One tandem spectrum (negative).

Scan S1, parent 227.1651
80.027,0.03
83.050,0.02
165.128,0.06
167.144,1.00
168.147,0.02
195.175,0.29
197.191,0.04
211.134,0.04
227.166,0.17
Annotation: Ion formula C13H23O3-; adduct and structure open. Confidence 0.99. CE 27.5.
Peak formulas, by exact mass: 165.128 C11H17O- loss of C2H6O2; 167.144 C11H19O- loss of C2H4O2; 227.166 C13H23O3- precursor

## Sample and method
Species named by the depositors: Ardisia japonica
Mass spectrometer: Q Exactive
Study: Reference metabolome of Ardisia japonica, several tissues, redundant spectra removed
